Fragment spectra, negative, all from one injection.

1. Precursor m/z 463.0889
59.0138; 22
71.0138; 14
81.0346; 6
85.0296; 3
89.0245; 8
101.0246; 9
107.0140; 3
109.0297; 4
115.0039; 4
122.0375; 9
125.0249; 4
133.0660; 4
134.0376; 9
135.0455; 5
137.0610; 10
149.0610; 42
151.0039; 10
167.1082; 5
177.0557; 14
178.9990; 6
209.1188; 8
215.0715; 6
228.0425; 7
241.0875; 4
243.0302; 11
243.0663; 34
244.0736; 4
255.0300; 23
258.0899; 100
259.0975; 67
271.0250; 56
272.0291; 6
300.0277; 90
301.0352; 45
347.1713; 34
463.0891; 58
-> Hyperoside, O=c1c(OC2OC(CO)C(O)C(O)C2O)c(-c2ccc(O)c(O)c2)oc2cc(O)cc(O)c12 or a close isomer (C21H20O12, [M-H]-). Class: Flavonoids. CE 27.5.
Peaks: 59.0138 = C2H3O2-; 71.0138 = C3H3O2-; 81.0346 = C5H5O-; 89.0245 = C3H5O3-; 101.0246 = C4H5O3-; 109.0297 = C6H5O2-; 125.0249 = C6H5O3-; 133.0660 = C9H9O-; 135.0455 = C8H7O2-; 137.0610 = C8H9O2-; 149.0610 = C9H9O2-; 177.0557 = C10H9O3-; 215.0715 = C13H11O3-; 241.0875 = C15H13O3-; 243.0302 = C13H7O5-; 243.0663 = C14H11O4-; 258.0899 = C15H14O4-•; 259.0975 = C15H15O4-; 300.0277 = C15H8O7-•; 301.0352 = C15H9O7- (C6H10O5 lost); 463.0891 = C21H19O12- (precursor)
Chance of each structure for C21H20O12 [M-H]-: Hyperoside, O=c1c(OC2OC(CO)C(O)C(O)C2O)c(-c2ccc(O)c(O)c2)oc2cc(O)cc(O)c12: 0.44; Isoquercitroside, O=c1c(OC2OC(C(O)CO)C(O)C2O)c(-c2ccc(O)c(O)c2)oc2cc(O)cc(O)c12: 0.15; Isoquercetrin, O=c1c(OCC2OC(O)C(O)C(O)C2O)c(-c2ccc(O)c(O)c2)oc2cc(O)cc(O)c12: 0.03; O=c1c(OC2C(O)OC(CO)C(O)C2O)c(-c2ccc(O)c(O)c2)oc2cc(O)cc(O)c12: 0.03; other: 0.35

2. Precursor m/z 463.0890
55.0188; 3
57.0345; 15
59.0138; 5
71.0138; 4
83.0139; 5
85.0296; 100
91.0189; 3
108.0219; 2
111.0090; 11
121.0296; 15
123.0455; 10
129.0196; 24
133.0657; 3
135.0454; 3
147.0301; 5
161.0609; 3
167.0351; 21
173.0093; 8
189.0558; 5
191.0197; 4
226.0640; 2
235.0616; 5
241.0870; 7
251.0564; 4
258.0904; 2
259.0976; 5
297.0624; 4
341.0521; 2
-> C21H19O12-; most likely C21H20O12 as [M-H]-. No structure assigned. CE 27.5.
Peaks: 57.0345 = C3H5O-; 59.0138 = C2H3O2-; 71.0138 = C3H3O2-; 83.0139 = C4H3O2-; 85.0296 = C4H5O2-; 111.0090 = C5H3O3-; 121.0296 = C7H5O2-; 123.0455 = C7H7O2-; 129.0196 = C5H5O4-; 147.0301 = C5H7O5-; 167.0351 = C8H7O4-; 173.0093 = C6H5O6-; 189.0558 = C11H9O3-; 191.0197 = C6H7O7-; 235.0616 = C12H11O5-; 241.0870 = C15H13O3-; 251.0564 = C12H11O6-; 259.0976 = C15H15O4-

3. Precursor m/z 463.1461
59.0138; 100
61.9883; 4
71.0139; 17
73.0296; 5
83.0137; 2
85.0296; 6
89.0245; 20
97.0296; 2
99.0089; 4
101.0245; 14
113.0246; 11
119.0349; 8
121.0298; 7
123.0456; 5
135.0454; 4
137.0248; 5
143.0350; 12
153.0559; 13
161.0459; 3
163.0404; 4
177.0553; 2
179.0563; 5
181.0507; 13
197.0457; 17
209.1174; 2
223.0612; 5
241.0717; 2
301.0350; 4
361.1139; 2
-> The ion is C19H27O13-. CE 27.5.
Peaks: 59.0138 = C2H3O2-; 71.0139 = C3H3O2-; 73.0296 = C3H5O2-; 85.0296 = C4H5O2-; 89.0245 = C3H5O3-; 99.0089 = C4H3O3-; 101.0245 = C4H5O3-; 113.0246 = C5H5O3-; 119.0349 = C4H7O4-; 121.0298 = C7H5O2-; 123.0456 = C7H7O2-; 135.0454 = C8H7O2-; 137.0248 = C7H5O3-; 143.0350 = C6H7O4-; 153.0559 = C8H9O3-; 163.0404 = C9H7O3-; 179.0563 = C6H11O6-; 181.0507 = C9H9O4-; 197.0457 = C9H9O5-; 223.0612 = C11H11O5-

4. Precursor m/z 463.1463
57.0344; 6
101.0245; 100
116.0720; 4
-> The ion is C19H27O13-. Class: Prenol lipids. CE 27.5.
Peaks: 57.0344 = C3H5O-; 101.0245 = C4H5O3-

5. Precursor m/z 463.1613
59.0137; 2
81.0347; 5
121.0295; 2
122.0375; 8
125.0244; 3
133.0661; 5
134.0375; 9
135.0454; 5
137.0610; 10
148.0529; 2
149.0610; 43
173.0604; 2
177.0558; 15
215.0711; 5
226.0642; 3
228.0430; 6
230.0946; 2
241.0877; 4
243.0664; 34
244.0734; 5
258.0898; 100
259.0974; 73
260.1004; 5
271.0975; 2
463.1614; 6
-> C23H27O10-; most likely C23H28O10 as [M-H]-. No structure assigned. CE 27.5.
Peaks: 81.0347 = C5H5O-; 133.0661 = C9H9O-; 135.0454 = C8H7O2-; 137.0610 = C8H9O2-; 149.0610 = C9H9O2-; 177.0558 = C10H9O3-; 215.0711 = C13H11O3-; 241.0877 = C15H13O3-; 243.0664 = C14H11O4-; 258.0898 = C15H14O4-•; 259.0974 = C15H15O4-; 463.1614 = C23H27O10- (precursor)

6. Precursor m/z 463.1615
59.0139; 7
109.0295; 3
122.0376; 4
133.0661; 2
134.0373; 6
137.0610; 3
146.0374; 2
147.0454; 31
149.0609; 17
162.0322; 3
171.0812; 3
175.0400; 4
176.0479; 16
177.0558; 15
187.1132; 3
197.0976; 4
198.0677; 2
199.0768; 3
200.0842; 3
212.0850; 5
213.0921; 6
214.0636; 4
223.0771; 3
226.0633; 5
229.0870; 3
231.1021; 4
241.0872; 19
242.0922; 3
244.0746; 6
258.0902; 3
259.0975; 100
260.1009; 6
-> C23H27O10-; most likely C23H28O10 as [M-H]-. No structure assigned. CE 27.5.
Peaks: 59.0139 = C2H3O2-; 147.0454 = C9H7O2-; 149.0609 = C9H9O2-; 176.0479 = C10H8O3-•; 177.0558 = C10H9O3-; 213.0921 = C14H13O2-; 241.0872 = C15H13O3-; 259.0975 = C15H15O4-

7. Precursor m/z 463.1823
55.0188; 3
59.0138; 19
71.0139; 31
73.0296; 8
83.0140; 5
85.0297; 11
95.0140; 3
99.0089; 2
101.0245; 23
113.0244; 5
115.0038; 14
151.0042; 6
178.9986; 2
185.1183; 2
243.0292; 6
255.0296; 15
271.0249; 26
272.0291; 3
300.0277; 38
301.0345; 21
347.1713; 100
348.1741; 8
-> The ion is C20H31O12-. CE 27.5.
Peaks: 59.0138 = C2H3O2-; 71.0139 = C3H3O2-; 73.0296 = C3H5O2-; 83.0140 = C4H3O2-; 85.0297 = C4H5O2-; 101.0245 = C4H5O3-; 113.0244 = C5H5O3-; 115.0038 = C4H3O4-; 347.1713 = C16H27O8- (C4H4O4 lost)

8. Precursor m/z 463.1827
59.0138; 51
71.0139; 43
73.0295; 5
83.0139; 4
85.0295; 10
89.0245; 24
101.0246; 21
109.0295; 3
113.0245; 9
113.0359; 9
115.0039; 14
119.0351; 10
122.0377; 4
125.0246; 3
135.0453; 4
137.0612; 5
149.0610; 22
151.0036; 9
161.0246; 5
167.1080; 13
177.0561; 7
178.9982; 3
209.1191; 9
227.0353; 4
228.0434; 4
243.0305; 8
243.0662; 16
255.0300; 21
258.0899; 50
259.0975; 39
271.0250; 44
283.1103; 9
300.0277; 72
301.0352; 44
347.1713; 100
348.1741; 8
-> The ion is C20H31O12-. CE 27.5.
Peaks: 59.0138 = C2H3O2-; 71.0139 = C3H3O2-; 73.0295 = C3H5O2-; 83.0139 = C4H3O2-; 85.0295 = C4H5O2-; 89.0245 = C3H5O3-; 101.0246 = C4H5O3-; 113.0245 = C5H5O3-; 115.0039 = C4H3O4-; 119.0351 = C4H7O4-; 135.0453 = C8H7O2-; 137.0612 = C8H9O2-; 149.0610 = C9H9O2-; 161.0246 = C9H5O3-; 167.1080 = C10H15O2-; 177.0561 = C10H9O3-; 209.1191 = C12H17O3-; 243.0305 = C13H7O5-; 243.0662 = C14H11O4-; 347.1713 = C16H27O8- (C4H4O4 lost)

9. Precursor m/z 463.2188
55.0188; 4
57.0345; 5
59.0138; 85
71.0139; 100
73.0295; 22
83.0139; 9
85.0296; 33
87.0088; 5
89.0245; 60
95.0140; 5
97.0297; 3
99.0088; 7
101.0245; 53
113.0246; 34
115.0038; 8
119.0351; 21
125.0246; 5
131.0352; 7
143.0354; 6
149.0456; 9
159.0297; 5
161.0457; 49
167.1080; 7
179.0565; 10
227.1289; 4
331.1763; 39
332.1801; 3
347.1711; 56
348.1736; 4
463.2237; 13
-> C21H35O11-; most likely C21H36O11 as [M-H]-. No structure assigned. Class: Prenol lipids. CE 27.5.
Peaks: 55.0188 = C3H3O-; 57.0345 = C3H5O-; 59.0138 = C2H3O2-; 71.0139 = C3H3O2-; 73.0295 = C3H5O2-; 83.0139 = C4H3O2-; 85.0296 = C4H5O2-; 87.0088 = C3H3O3-; 89.0245 = C3H5O3-; 95.0140 = C5H3O2-; 99.0088 = C4H3O3-; 101.0245 = C4H5O3-; 113.0246 = C5H5O3-; 115.0038 = C4H3O4-; 119.0351 = C4H7O4-; 125.0246 = C6H5O3-; 131.0352 = C5H7O4-; 143.0354 = C6H7O4-; 149.0456 = C5H9O5-; 159.0297 = C6H7O5-; 161.0457 = C6H9O5-; 167.1080 = C10H15O2-; 179.0565 = C6H11O6-; 331.1763 = C16H27O7- (C5H8O4 lost); 347.1711 = C16H27O8- (C5H8O3 lost); 463.2237 = C21H35O11- (precursor)

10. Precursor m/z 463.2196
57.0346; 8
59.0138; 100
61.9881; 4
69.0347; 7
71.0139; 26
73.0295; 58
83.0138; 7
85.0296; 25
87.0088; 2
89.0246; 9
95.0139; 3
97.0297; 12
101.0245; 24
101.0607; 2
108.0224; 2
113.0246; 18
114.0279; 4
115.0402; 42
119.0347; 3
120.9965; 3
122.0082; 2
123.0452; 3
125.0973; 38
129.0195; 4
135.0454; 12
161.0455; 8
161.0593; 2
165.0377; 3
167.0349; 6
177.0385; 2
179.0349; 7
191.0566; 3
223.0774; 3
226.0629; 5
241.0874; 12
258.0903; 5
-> The ion is C21H35O11-. CE 27.5.
Peaks: 57.0346 = C3H5O-; 59.0138 = C2H3O2-; 69.0347 = C4H5O-; 71.0139 = C3H3O2-; 73.0295 = C3H5O2-; 83.0138 = C4H3O2-; 85.0296 = C4H5O2-; 89.0246 = C3H5O3-; 97.0297 = C5H5O2-; 101.0245 = C4H5O3-; 113.0246 = C5H5O3-; 115.0402 = C5H7O3-; 125.0973 = C8H13O-; 135.0454 = C8H7O2-; 161.0455 = C6H9O5-; 167.0349 = C8H7O4-; 179.0349 = C9H7O4-; 241.0874 = C15H13O3-

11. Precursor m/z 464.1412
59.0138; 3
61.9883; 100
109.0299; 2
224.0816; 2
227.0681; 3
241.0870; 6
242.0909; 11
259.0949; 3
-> No annotation. CE 27.5.

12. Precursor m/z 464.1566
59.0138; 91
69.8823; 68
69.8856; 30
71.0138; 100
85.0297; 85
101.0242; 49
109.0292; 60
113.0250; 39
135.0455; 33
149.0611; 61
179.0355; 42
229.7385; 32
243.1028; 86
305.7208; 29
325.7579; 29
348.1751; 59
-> Ion formula probably C22H26NO10-. CE 27.5.
Peaks: 59.0138 = C2H3O2-; 71.0138 = C3H3O2-; 85.0297 = C4H5O2-; 101.0242 = C4H5O3-; 109.0292 = C6H5O2-; 113.0250 = C5H5O3-; 135.0455 = C8H7O2-; 149.0611 = C9H9O2-; 179.0355 = C9H7O4-; 243.1028 = C15H15O3-

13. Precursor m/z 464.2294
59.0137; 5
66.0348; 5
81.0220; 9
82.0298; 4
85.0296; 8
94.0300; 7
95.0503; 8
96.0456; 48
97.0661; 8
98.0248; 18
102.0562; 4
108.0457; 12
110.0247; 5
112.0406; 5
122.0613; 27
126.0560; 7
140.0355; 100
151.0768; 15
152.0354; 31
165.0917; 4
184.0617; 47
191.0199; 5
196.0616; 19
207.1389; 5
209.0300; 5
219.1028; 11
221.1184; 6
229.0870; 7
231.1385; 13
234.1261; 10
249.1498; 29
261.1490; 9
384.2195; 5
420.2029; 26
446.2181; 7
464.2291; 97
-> Ion formula probably C24H34NO8-. CE 27.5.
Peaks: 59.0137 = C2H3O2-; 66.0348 = C4H4N-; 85.0296 = C4H5O2-; 94.0300 = C5H4NO-; 95.0503 = C6H7O-; 96.0456 = C5H6NO-; 97.0661 = C6H9O-; 98.0248 = C4H4NO2-; 102.0562 = C4H8NO2-; 108.0457 = C6H6NO-; 110.0247 = C5H4NO2-; 112.0406 = C5H6NO2-; 122.0613 = C7H8NO-; 126.0560 = C6H8NO2-; 140.0355 = C6H6NO3-; 151.0768 = C9H11O2-; 152.0354 = C7H6NO3-; 165.0917 = C10H13O2-; 184.0617 = C8H10NO4-; 191.0199 = C6H7O7-; 196.0616 = C9H10NO4-; 207.1389 = C13H19O2-; 209.0300 = C6H9O8-; 219.1028 = C13H15O3-; 221.1184 = C13H17O3-; 229.0870 = C14H13O3-; 231.1385 = C15H19O2-; 234.1261 = C14H18O3-•; 249.1498 = C15H21O3-; 384.2195 = C23H30NO4- (CH4O4 lost); 420.2029 = C22H30NO7- (C2H4O lost); 446.2181 = C24H32NO7- (H2O lost); 464.2291 = C24H34NO8- (precursor)

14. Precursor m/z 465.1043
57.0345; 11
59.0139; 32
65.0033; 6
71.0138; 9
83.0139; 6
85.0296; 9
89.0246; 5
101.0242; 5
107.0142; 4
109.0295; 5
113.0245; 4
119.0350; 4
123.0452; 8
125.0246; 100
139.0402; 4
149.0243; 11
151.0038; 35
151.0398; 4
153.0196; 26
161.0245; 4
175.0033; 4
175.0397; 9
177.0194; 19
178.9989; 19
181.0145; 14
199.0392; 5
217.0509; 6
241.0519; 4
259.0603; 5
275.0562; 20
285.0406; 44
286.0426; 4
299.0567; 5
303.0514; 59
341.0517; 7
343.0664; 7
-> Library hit: Taxifolin 7-glucoside; C21H22O12; [M-H]-; O=C1c2c(O)cc(OC3OC(CO)C(O)C(O)C3O)cc2OC(c2ccc(O)c(O)c2)C1O. A positional isomer or stereoisomer could give the same spectrum. Class: Phenylpropanoids and polyketides / Flavonoids. CE 27.5.
Peaks: 57.0345 = C3H5O-; 65.0033 = C4HO-; 83.0139 = C4H3O2-; 109.0295 = C6H5O2-; 123.0452 = C7H7O2-; 125.0246 = C6H5O3-; 139.0402 = C7H7O3-; 149.0243 = C8H5O3-; 151.0398 = C8H7O3-; 153.0196 = C7H5O4-; 175.0397 = C10H7O3-; 177.0194 = C9H5O4-; 181.0145 = C8H5O5-; 217.0509 = C12H9O4-; 241.0519 = C14H9O4-; 275.0562 = C14H11O6- (C7H10O6 lost); 285.0406 = C15H9O6- (C6H12O6 lost); 299.0567 = C16H11O6- (C5H10O6 lost); 303.0514 = C15H11O7- (C6H10O5 lost); 341.0517 = C14H13O10- (C7H8O2 lost)

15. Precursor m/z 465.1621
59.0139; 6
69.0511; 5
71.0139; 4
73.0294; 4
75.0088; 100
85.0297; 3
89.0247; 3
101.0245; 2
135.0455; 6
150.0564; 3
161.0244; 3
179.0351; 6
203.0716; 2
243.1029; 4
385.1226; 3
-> Ion formula probably C19H29O13-. CE 27.5.
Peaks: 59.0139 = C2H3O2-; 71.0139 = C3H3O2-; 73.0294 = C3H5O2-; 75.0088 = C2H3O3-; 135.0455 = C8H7O2-; 179.0351 = C9H7O4-; 243.1029 = C15H15O3-

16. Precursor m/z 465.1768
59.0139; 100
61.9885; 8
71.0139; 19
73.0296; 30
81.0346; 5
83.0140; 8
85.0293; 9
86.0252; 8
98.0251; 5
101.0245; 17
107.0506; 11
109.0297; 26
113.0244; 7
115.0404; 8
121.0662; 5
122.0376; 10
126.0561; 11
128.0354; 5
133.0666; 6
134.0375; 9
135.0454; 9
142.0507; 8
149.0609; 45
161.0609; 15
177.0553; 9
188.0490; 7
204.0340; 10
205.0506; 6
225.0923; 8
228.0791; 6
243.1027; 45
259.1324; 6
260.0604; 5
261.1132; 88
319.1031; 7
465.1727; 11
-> C23H29O10-; most likely C23H30O10 as [M-H]-. No structure assigned. CE 27.5.
Peaks: 59.0139 = C2H3O2-; 71.0139 = C3H3O2-; 73.0296 = C3H5O2-; 81.0346 = C5H5O-; 83.0140 = C4H3O2-; 85.0293 = C4H5O2-; 101.0245 = C4H5O3-; 107.0506 = C7H7O-; 109.0297 = C6H5O2-; 113.0244 = C5H5O3-; 115.0404 = C5H7O3-; 121.0662 = C8H9O-; 133.0666 = C9H9O-; 135.0454 = C8H7O2-; 149.0609 = C9H9O2-; 161.0609 = C10H9O2-; 177.0553 = C10H9O3-; 205.0506 = C11H9O4-; 225.0923 = C15H13O2-; 243.1027 = C15H15O3-; 261.1132 = C15H17O4-; 319.1031 = C13H19O9- (C10H10O lost); 465.1727 = C23H29O10- (precursor)

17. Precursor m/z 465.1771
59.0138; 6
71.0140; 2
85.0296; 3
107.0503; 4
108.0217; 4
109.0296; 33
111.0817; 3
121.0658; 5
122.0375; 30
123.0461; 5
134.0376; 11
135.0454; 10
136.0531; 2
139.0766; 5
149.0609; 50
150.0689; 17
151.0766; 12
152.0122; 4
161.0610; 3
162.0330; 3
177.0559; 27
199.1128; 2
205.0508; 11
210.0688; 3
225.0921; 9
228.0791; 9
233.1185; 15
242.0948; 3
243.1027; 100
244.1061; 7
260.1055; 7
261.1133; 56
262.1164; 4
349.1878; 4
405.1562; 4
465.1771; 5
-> C23H29O10-; most likely C23H30O10 as [M-H]-. No structure assigned. CE 27.5.
Peaks: 59.0138 = C2H3O2-; 109.0296 = C6H5O2-; 121.0658 = C8H9O-; 122.0375 = C7H6O2-•; 123.0461 = C7H7O2-; 134.0376 = C8H6O2-•; 135.0454 = C8H7O2-; 139.0766 = C8H11O2-; 149.0609 = C9H9O2-; 150.0689 = C9H10O2-•; 151.0766 = C9H11O2-; 177.0559 = C10H9O3-; 205.0508 = C11H9O4-; 225.0921 = C15H13O2-; 233.1185 = C14H17O3-; 243.1027 = C15H15O3-; 261.1133 = C15H17O4-; 465.1771 = C23H29O10- (precursor)

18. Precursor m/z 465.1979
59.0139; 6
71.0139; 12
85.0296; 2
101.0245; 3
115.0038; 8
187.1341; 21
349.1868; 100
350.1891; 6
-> The ion is C20H33O12-. CE 27.5.
Peaks: 59.0139 = C2H3O2-; 71.0139 = C3H3O2-; 115.0038 = C4H3O4-; 187.1341 = C10H19O3-; 349.1868 = C16H29O8- (C4H4O4 lost)

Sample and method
Study organism: Leonurus japonicus
Acquired on: Q Exactive
Data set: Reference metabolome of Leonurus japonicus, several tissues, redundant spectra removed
